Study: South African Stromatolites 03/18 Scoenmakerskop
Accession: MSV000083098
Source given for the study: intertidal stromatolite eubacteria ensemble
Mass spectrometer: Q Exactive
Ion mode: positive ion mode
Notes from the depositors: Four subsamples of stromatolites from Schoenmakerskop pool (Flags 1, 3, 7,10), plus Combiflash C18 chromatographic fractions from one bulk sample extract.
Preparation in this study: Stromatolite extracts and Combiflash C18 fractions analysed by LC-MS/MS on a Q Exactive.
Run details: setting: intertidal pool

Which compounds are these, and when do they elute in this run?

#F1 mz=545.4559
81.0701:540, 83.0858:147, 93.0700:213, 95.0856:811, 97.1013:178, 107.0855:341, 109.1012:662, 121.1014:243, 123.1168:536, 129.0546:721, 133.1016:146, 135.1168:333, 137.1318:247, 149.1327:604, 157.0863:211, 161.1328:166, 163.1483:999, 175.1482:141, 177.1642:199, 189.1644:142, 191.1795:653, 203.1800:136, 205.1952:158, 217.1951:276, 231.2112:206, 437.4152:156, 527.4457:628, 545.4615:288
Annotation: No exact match. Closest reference: a known compound, CC(=O)OC(C)(C)C1CCC(C)(C2CCC3(C)C2CCC2C4(C)CCC(O)C(C)(C)C4CCC23C)O1 ([M+H]+ 503.4095), shifted by +42.0470 (+C3H6). So [M+H]+ of C35H60O4. Treat the relationship as a lead only. Elutes at 7.7 min.
Annotated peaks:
81.0701 = C6H9+
83.0858 = C6H11+
93.0700 = C7H9+
95.0856 = C7H11+
97.1013 = C7H13+
107.0855 = C8H11+
109.1012 = C8H13+
121.1014 = C9H13+
123.1168 = C9H15+
133.1016 = C10H13+
135.1168 = C10H15+
137.1318 = C10H17+
149.1327 = C11H17+
161.1328 = C12H17+
163.1483 = C12H19+
175.1482 = C13H19+
177.1642 = C13H21+
189.1644 = C14H21+
191.1795 = C14H23+
203.1800 = C15H23+
205.1952 = C15H25+
217.1951 = C16H25+
231.2112 = C17H27+
527.4457 = C35H59O3+ loss of H2O
545.4615 = C35H61O4+ (precursor)

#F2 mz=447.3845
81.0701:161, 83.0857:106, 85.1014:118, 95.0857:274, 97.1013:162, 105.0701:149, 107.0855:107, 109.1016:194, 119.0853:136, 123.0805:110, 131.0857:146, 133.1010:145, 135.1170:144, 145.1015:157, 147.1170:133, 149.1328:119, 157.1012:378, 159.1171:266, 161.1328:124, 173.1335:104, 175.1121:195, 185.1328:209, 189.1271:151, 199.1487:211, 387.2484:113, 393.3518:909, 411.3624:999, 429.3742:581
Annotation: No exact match. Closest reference: cholestan-6-oxo-3,5-diol (LMST01010126), CC(C)CCCC(C)C1CCC2C3CC(=O)C4(O)CC(O)CCC4(C)C3CCC12C ([M+H]+ 419.3520), shifted by +28.0313 (+C2H4). That gives C29H50O3 ([M+H]+). The formula is firmer than the structure. Elutes at 6.6 min.
Annotated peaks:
81.0701 = C6H9+
83.0857 = C6H11+
85.1014 = C6H13+
95.0857 = C7H11+
97.1013 = C7H13+
105.0701 = C8H9+
107.0855 = C8H11+
109.1016 = C8H13+
119.0853 = C9H11+
123.0805 = C8H11O+
131.0857 = C10H11+
133.1010 = C10H13+
135.1170 = C10H15+
145.1015 = C11H13+
147.1170 = C11H15+
149.1328 = C11H17+
157.1012 = C12H13+
159.1171 = C12H15+
161.1328 = C12H17+
173.1335 = C13H17+
175.1121 = C12H15O+
185.1328 = C14H17+
189.1271 = C13H17O+
199.1487 = C15H19+
393.3518 = C29H45+ loss of 3 H2O
411.3624 = C29H47O+ loss of 2 H2O
429.3742 = C29H49O2+ loss of H2O

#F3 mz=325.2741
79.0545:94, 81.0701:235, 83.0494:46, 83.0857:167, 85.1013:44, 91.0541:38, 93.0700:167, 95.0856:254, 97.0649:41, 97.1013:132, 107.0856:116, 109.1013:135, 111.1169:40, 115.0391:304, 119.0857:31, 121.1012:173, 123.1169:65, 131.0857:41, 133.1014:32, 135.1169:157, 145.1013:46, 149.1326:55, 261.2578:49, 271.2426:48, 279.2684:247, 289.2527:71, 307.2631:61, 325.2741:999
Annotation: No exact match. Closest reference: FA 20:2 ([M+H]+ 309.2788), shifted by +15.9949 (+O). Ion C20H37O3+, neutral C20H36O3. The scaffold is a hypothesis. Elutes at 6.6 min.
Annotated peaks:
79.0545 = C6H7+
81.0701 = C6H9+
83.0494 = C5H7O+
83.0857 = C6H11+
85.1013 = C6H13+
91.0541 = C7H7+
93.0700 = C7H9+
95.0856 = C7H11+
97.0649 = C6H9O+
97.1013 = C7H13+
107.0856 = C8H11+
109.1013 = C8H13+
111.1169 = C8H15+
119.0857 = C9H11+
121.1012 = C9H13+
123.1169 = C9H15+
133.1014 = C10H13+ loss of C10H24O3
135.1169 = C10H15+ loss of C10H22O3
149.1326 = C11H17+ loss of C9H20O3
289.2527 = C20H33O+ loss of 2 H2O
307.2631 = C20H35O2+ loss of H2O
325.2741 = C20H37O3+ (precursor)

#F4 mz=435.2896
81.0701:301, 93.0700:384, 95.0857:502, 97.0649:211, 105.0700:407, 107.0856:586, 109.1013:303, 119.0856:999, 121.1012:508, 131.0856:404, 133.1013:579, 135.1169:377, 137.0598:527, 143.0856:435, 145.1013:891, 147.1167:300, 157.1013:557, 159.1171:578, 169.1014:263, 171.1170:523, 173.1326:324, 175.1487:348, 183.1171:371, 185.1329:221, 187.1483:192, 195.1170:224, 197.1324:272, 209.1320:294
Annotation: Ion formula C29H39O3+; adduct and structure open. Elutes at 6.8 min.
Annotated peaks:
81.0701 = C6H9+
93.0700 = C7H9+
95.0857 = C7H11+
97.0649 = C6H9O+
105.0700 = C8H9+
107.0856 = C8H11+
109.1013 = C8H13+
119.0856 = C9H11+
121.1012 = C9H13+
131.0856 = C10H11+
133.1013 = C10H13+
135.1169 = C10H15+
137.0598 = C8H9O2+
143.0856 = C11H11+
145.1013 = C11H13+
147.1167 = C11H15+
157.1013 = C12H13+
159.1171 = C12H15+
169.1014 = C13H13+
171.1170 = C13H15+
173.1326 = C13H17+
175.1487 = C13H19+
183.1171 = C14H15+
185.1329 = C14H17+
187.1483 = C14H19+
195.1170 = C15H15+
197.1324 = C15H17+
209.1320 = C16H17+

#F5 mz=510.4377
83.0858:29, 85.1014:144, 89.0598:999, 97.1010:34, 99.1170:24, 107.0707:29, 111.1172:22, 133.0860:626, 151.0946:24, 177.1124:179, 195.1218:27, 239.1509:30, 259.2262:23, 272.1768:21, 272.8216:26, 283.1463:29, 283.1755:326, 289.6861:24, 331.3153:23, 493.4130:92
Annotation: Likely formula C27H56O7 ([M+NH4]+, ion C27H60NO7+). Class: Organooxygen compounds. Elutes at 7.4 min.
Annotated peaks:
85.1014 = C6H13+
283.1755 = C12H27O7+
Candidates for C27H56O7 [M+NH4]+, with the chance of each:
CCCCCCCCCCCCCCCOCCOCCOCCOCCOCCOCCO 50%
none of these 50%

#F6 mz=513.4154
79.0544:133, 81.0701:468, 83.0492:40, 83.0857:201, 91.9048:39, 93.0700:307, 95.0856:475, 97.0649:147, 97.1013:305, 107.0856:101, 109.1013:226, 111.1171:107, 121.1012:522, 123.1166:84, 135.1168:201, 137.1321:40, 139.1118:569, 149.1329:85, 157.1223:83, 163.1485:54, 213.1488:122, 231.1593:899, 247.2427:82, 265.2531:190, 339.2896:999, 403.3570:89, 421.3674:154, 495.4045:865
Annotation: Likely formula C30H56O6 ([M+H]+, ion C30H57O6+). Elutes at 6.5 min.
Annotated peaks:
79.0544 = C6H7+
81.0701 = C6H9+
83.0857 = C6H11+
93.0700 = C7H9+
95.0856 = C7H11+
97.0649 = C6H9O+
97.1013 = C7H13+
107.0856 = C8H11+
109.1013 = C8H13+
111.1171 = C8H15+
121.1012 = C9H13+
123.1166 = C9H15+
135.1168 = C10H15+
139.1118 = C9H15O+
149.1329 = C11H17+
157.1223 = C9H17O2+
163.1485 = C12H19+
213.1488 = C12H21O3+
231.1593 = C12H23O4+
247.2427 = C18H31+
265.2531 = C18H33O+
339.2896 = C21H39O3+ loss of C9H18O3
403.3570 = C27H47O2+ loss of C3H10O4
421.3674 = C27H49O3+ loss of C3H8O3
495.4045 = C30H55O5+ loss of H2O

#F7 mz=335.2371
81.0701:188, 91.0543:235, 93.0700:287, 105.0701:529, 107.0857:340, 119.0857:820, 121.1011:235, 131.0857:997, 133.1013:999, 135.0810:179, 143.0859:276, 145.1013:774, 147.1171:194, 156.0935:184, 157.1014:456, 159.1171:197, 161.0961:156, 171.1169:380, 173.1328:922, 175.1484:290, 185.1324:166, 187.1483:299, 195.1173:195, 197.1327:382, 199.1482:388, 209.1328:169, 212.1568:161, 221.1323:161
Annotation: Tentative composition C24H31O+. Elutes at 6.9 min.
Annotated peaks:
81.0701 = C6H9+
91.0543 = C7H7+
93.0700 = C7H9+
105.0701 = C8H9+
107.0857 = C8H11+
119.0857 = C9H11+
121.1011 = C9H13+
131.0857 = C10H11+
133.1013 = C10H13+
135.0810 = C9H11O+
143.0859 = C11H11+ loss of C13H20O
145.1013 = C11H13+ loss of C13H18O
147.1171 = C11H15+ loss of C13H16O
156.0935 = C12H12+•
157.1014 = C12H13+ loss of C12H18O
159.1171 = C12H15+ loss of C12H16O
161.0961 = C11H13O+ loss of C13H18
171.1169 = C13H15+ loss of C11H16O
173.1328 = C13H17+ loss of C11H14O
175.1484 = C13H19+ loss of C11H12O
185.1324 = C14H17+ loss of C10H14O
187.1483 = C14H19+ loss of C10H12O
195.1173 = C15H15+ loss of C9H16O
197.1327 = C15H17+ loss of C9H14O
199.1482 = C15H19+ loss of C9H12O
209.1328 = C16H17+ loss of C8H14O
212.1568 = C16H20+•
221.1323 = C17H17+ loss of C7H14O

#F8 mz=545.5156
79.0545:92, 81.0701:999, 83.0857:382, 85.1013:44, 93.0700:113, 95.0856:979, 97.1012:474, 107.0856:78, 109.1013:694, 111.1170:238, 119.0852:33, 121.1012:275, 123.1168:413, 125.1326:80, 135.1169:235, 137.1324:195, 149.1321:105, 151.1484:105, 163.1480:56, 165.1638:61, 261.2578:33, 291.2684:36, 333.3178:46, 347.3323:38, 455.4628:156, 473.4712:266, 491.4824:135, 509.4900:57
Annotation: Likely formula C33H68O5 ([M+H]+, ion C33H69O5+). Elutes at 6.7 min.
Annotated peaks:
79.0545 = C6H7+
81.0701 = C6H9+
83.0857 = C6H11+
85.1013 = C6H13+
93.0700 = C7H9+
95.0856 = C7H11+
97.1012 = C7H13+
107.0856 = C8H11+
109.1013 = C8H13+
111.1170 = C8H15+
121.1012 = C9H13+
123.1168 = C9H15+
125.1326 = C9H17+
135.1169 = C10H15+
137.1324 = C10H17+
149.1321 = C11H17+
151.1484 = C11H19+
163.1480 = C12H19+
165.1638 = C12H21+
455.4628 = C33H59+ loss of H10O5
473.4712 = C33H61O+ loss of H8O4
491.4824 = C33H63O2+ loss of 3 H2O

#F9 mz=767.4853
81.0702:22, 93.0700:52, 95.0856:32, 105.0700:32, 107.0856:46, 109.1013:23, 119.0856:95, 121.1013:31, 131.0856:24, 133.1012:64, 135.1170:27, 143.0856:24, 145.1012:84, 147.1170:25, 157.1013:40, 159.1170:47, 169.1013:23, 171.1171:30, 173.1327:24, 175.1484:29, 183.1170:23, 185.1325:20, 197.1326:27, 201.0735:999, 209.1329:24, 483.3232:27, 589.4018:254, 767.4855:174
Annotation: Likely formula C47H68O7 ([M+Na]+, ion C47H68NaO7+). Class: Prenol lipids. Elutes at 7.5 min.
Annotated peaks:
93.0700 = C7H9+
107.0856 = C8H11+
119.0856 = C9H11+
133.1012 = C10H13+
145.1012 = C11H13+
159.1170 = C12H15+
201.0735 = C7H14NaO5+
589.4018 = C40H54NaO2+ loss of C7H14O5
767.4855 = C47H68NaO7+ (precursor)

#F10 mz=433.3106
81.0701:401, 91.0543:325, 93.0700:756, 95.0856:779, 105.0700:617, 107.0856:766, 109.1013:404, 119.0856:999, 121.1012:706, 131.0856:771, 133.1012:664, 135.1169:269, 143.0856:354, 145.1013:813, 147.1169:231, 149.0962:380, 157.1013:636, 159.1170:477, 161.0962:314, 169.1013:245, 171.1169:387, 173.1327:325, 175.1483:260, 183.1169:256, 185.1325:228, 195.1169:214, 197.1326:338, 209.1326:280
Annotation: Ion formula C30H41O2+; adduct and structure open. Elutes at 7.3 min.
Annotated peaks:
81.0701 = C6H9+
91.0543 = C7H7+
93.0700 = C7H9+
95.0856 = C7H11+
105.0700 = C8H9+
107.0856 = C8H11+
109.1013 = C8H13+
119.0856 = C9H11+
121.1012 = C9H13+
131.0856 = C10H11+
133.1012 = C10H13+
135.1169 = C10H15+
143.0856 = C11H11+
145.1013 = C11H13+
147.1169 = C11H15+
149.0962 = C10H13O+
157.1013 = C12H13+
159.1170 = C12H15+
161.0962 = C11H13O+
169.1013 = C13H13+
171.1169 = C13H15+
173.1327 = C13H17+
175.1483 = C13H19+
183.1169 = C14H15+
185.1325 = C14H17+
195.1169 = C15H15+
197.1326 = C15H17+
209.1326 = C16H17+

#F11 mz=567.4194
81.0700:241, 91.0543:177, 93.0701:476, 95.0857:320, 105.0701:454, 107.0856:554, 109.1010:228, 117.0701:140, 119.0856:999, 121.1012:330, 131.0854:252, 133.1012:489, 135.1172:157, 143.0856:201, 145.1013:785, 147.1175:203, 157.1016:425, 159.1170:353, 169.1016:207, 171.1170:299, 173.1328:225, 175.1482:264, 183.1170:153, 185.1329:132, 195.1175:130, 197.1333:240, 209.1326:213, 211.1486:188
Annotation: Ion formula C40H55O2+; adduct and structure open. Class: Prenol lipids. Elutes at 7.0 min.
Annotated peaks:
81.0700 = C6H9+
91.0543 = C7H7+
93.0701 = C7H9+
95.0857 = C7H11+
105.0701 = C8H9+
107.0856 = C8H11+
109.1010 = C8H13+
117.0701 = C9H9+
119.0856 = C9H11+
121.1012 = C9H13+
131.0854 = C10H11+
133.1012 = C10H13+
135.1172 = C10H15+
143.0856 = C11H11+
145.1013 = C11H13+
147.1175 = C11H15+
157.1016 = C12H13+
159.1170 = C12H15+
169.1016 = C13H13+
171.1170 = C13H15+
173.1328 = C13H17+
175.1482 = C13H19+
183.1170 = C14H15+
185.1329 = C14H17+
195.1175 = C15H15+
197.1333 = C15H17+
209.1326 = C16H17+
211.1486 = C16H19+

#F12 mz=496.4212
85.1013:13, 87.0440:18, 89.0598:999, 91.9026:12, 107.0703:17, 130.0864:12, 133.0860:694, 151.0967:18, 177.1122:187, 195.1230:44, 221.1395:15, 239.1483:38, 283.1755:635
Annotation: Likely formula C26H54O7 ([M+NH4]+, ion C26H58NO7+). Class: Organooxygen compounds. Elutes at 6.7 min.
Annotated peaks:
195.1230 = C8H19O5+
283.1755 = C12H27O7+
Candidates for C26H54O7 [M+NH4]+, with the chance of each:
3,6,9,12,15,18-Hexaoxadotriacontan-1-ol, CCCCCCCCCCCCCCOCCOCCOCCOCCOCCOCCO 30%
CCCCCCCCCCCCC(C)OCCOCCOCCOCCOCCOCCO (in silico) 7%
none of these 63%

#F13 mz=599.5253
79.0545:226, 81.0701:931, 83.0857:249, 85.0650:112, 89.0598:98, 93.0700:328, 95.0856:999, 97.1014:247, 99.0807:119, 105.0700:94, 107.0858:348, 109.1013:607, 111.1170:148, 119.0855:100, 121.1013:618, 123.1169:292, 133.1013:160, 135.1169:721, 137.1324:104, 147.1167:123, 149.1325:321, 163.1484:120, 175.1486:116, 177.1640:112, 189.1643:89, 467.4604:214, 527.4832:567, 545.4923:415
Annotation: Likely formula C36H70O6 ([M+H]+, ion C36H71O6+). Elutes at 7.3 min.
Annotated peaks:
79.0545 = C6H7+
81.0701 = C6H9+
83.0857 = C6H11+
85.0650 = C5H9O+
93.0700 = C7H9+
95.0856 = C7H11+
97.1014 = C7H13+
99.0807 = C6H11O+
105.0700 = C8H9+
107.0858 = C8H11+
109.1013 = C8H13+
111.1170 = C8H15+
119.0855 = C9H11+
121.1013 = C9H13+
123.1169 = C9H15+
133.1013 = C10H13+
135.1169 = C10H15+
137.1324 = C10H17+
147.1167 = C11H15+
149.1325 = C11H17+
163.1484 = C12H19+
175.1486 = C13H19+
177.1640 = C13H21+
189.1643 = C14H21+
467.4604 = C34H59+ loss of C2H12O6
527.4832 = C36H63O2+ loss of H8O4
545.4923 = C36H65O3+ loss of 3 H2O

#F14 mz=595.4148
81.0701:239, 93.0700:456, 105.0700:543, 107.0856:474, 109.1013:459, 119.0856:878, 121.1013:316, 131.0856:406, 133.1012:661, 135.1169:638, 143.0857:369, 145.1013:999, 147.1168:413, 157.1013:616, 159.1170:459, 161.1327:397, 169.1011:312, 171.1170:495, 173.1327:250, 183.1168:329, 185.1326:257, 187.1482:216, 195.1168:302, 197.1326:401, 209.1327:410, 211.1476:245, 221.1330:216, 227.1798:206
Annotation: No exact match. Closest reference: Astaxanthin, CC(C=CC=C(C)C=CC1C(C)C(=O)C(=O)CC1(C)C)=CC=CC=C(C)C=CC=C(C)C=CC1C(C)C(=O)C(=O)CC1(C)C ([M+H]+ 597.3938), shifted by -1.9793 (+CH2 -O). So [M+H]+ of C41H54O3. The scaffold is a hypothesis. Elutes at 7.0 min.
Annotated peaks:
81.0701 = C6H9+
93.0700 = C7H9+
105.0700 = C8H9+
107.0856 = C8H11+
109.1013 = C8H13+
119.0856 = C9H11+
121.1013 = C9H13+
131.0856 = C10H11+
133.1012 = C10H13+
135.1169 = C10H15+
143.0857 = C11H11+
145.1013 = C11H13+
147.1168 = C11H15+
157.1013 = C12H13+
159.1170 = C12H15+
161.1327 = C12H17+
169.1011 = C13H13+
171.1170 = C13H15+
173.1327 = C13H17+
183.1168 = C14H15+
185.1326 = C14H17+
187.1482 = C14H19+
195.1168 = C15H15+
197.1326 = C15H17+
209.1327 = C16H17+
211.1476 = C16H19+
221.1330 = C17H17+

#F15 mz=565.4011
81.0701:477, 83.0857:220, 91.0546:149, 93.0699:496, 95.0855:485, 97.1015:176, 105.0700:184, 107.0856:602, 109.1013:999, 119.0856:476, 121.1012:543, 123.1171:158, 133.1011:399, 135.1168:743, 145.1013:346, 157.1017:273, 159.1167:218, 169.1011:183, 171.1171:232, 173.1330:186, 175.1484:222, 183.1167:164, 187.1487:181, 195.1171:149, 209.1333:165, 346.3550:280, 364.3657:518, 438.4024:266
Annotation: Ion formula C40H53O2+; adduct and structure open. Class: Prenol lipids. Elutes at 6.6 min.
Annotated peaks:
81.0701 = C6H9+
83.0857 = C6H11+
91.0546 = C7H7+
93.0699 = C7H9+
95.0855 = C7H11+
97.1015 = C7H13+
105.0700 = C8H9+
107.0856 = C8H11+
109.1013 = C8H13+
119.0856 = C9H11+
121.1012 = C9H13+
123.1171 = C9H15+
133.1011 = C10H13+
135.1168 = C10H15+
145.1013 = C11H13+
157.1017 = C12H13+
159.1167 = C12H15+
169.1011 = C13H13+
171.1171 = C13H15+
173.1330 = C13H17+
175.1484 = C13H19+
183.1167 = C14H15+
187.1487 = C14H19+
195.1171 = C15H15+
209.1333 = C16H17+
Candidates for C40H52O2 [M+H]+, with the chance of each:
CC(C#CC1=C(C)CC(O)CC1(C)C)=CC=CC(C)=CC=CC=C(C)C=CC=C(C)C#CC1C(C)=CC(O)CC1(C)C 12%
none of these 88%

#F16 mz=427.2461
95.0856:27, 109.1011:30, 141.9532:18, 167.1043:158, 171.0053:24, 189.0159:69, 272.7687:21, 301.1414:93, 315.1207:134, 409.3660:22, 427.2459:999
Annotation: Likely formula C24H36O5 ([M+Na]+, ion C24H36NaO5+). Class: Benzene and substituted derivatives. Elutes at 6.7 min.
Annotated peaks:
95.0856 = C7H11+
109.1011 = C8H13+
167.1043 = C8H16NaO2+
189.0159 = C8H6NaO4+
301.1414 = C16H22NaO4+ loss of C8H14O
315.1207 = C16H20NaO5+ loss of C8H16
427.2459 = C24H36NaO5+ (precursor)
Candidates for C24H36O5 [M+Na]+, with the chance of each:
CCCCC(CC)COC(=O)c1ccccc1C(=O)OCC(CC)CCC(C)=O (in silico) 8%
2-O-octanoyl 1-O-octyl benzene-1,2-dicarboxylate, CCCCCCCCOC(=O)c1ccccc1C(=O)OC(=O)CCCCCCC 5%
none of these 87%

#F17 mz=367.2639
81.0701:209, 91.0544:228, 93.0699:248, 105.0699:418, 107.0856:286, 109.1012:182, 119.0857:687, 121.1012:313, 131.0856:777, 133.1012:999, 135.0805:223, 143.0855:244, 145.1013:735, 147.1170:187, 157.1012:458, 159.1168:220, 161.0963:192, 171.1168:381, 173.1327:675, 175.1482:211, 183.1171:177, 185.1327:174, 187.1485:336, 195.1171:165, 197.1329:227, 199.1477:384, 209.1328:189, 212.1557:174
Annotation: Ion formula C25H35O2+; adduct and structure open. Class: Prenol lipids. Elutes at 6.8 min.
Annotated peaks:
81.0701 = C6H9+
91.0544 = C7H7+
93.0699 = C7H9+
105.0699 = C8H9+
107.0856 = C8H11+
109.1012 = C8H13+
119.0857 = C9H11+
121.1012 = C9H13+
131.0856 = C10H11+
133.1012 = C10H13+
135.0805 = C9H11O+
143.0855 = C11H11+
145.1013 = C11H13+
147.1170 = C11H15+
157.1012 = C12H13+
159.1168 = C12H15+
161.0963 = C11H13O+
171.1168 = C13H15+ loss of C12H20O2
173.1327 = C13H17+ loss of C12H18O2
175.1482 = C13H19+ loss of C12H16O2
183.1171 = C14H15+ loss of C11H20O2
185.1327 = C14H17+ loss of C11H18O2
187.1485 = C14H19+ loss of C11H16O2
195.1171 = C15H15+ loss of C10H20O2
197.1329 = C15H17+ loss of C10H18O2
199.1477 = C15H19+ loss of C10H16O2
209.1328 = C16H17+ loss of C9H18O2
212.1557 = C16H20+•
Candidates, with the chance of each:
CC(C=O)=CC=CC=C(C)C=CC=C(C)C=CC1C(C)=CC(O)CC1(C)C as [M+H]+ 19%
CC(C=O)=CC=CC=C(C)C=CC=C(C)C=CC1(O)C(C)(C)CCCC1(C)O as [M+H-H2O]+ 8%
none of these 73%

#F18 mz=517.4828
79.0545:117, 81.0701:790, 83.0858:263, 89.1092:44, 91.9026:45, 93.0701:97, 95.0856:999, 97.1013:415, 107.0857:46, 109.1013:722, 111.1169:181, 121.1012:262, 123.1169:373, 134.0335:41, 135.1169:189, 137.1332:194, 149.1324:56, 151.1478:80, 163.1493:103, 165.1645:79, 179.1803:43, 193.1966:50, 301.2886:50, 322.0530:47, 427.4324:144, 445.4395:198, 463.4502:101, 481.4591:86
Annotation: Likely formula C31H64O5 ([M+H]+, ion C31H65O5+). Class: Fatty Acyls. Elutes at 6.7 min.
Annotated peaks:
79.0545 = C6H7+
81.0701 = C6H9+
83.0858 = C6H11+
93.0701 = C7H9+
95.0856 = C7H11+
97.1013 = C7H13+
107.0857 = C8H11+
109.1013 = C8H13+
111.1169 = C8H15+
121.1012 = C9H13+
123.1169 = C9H15+
135.1169 = C10H15+
137.1332 = C10H17+
149.1324 = C11H17+
151.1478 = C11H19+
163.1493 = C12H19+
165.1645 = C12H21+
179.1803 = C13H23+
445.4395 = C31H57O+ loss of H8O4
463.4502 = C31H59O2+ loss of 3 H2O

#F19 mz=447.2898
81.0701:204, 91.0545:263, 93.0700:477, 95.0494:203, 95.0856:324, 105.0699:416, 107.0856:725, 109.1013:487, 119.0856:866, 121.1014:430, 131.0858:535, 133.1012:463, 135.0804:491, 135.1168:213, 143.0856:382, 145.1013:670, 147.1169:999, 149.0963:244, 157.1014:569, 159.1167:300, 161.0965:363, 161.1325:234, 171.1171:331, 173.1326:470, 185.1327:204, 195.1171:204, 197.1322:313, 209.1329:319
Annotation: Tentative composition C30H39O3+. Elutes at 6.8 min.
Annotated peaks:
81.0701 = C6H9+
91.0545 = C7H7+
93.0700 = C7H9+
95.0494 = C6H7O+
95.0856 = C7H11+
105.0699 = C8H9+
107.0856 = C8H11+
109.1013 = C8H13+
119.0856 = C9H11+
121.1014 = C9H13+
131.0858 = C10H11+
133.1012 = C10H13+
135.0804 = C9H11O+
135.1168 = C10H15+
143.0856 = C11H11+
145.1013 = C11H13+
147.1169 = C11H15+
149.0963 = C10H13O+
157.1014 = C12H13+
159.1167 = C12H15+
161.0965 = C11H13O+
161.1325 = C12H17+
171.1171 = C13H15+
173.1326 = C13H17+
185.1327 = C14H17+
195.1171 = C15H15+
197.1322 = C15H17+
209.1329 = C16H17+
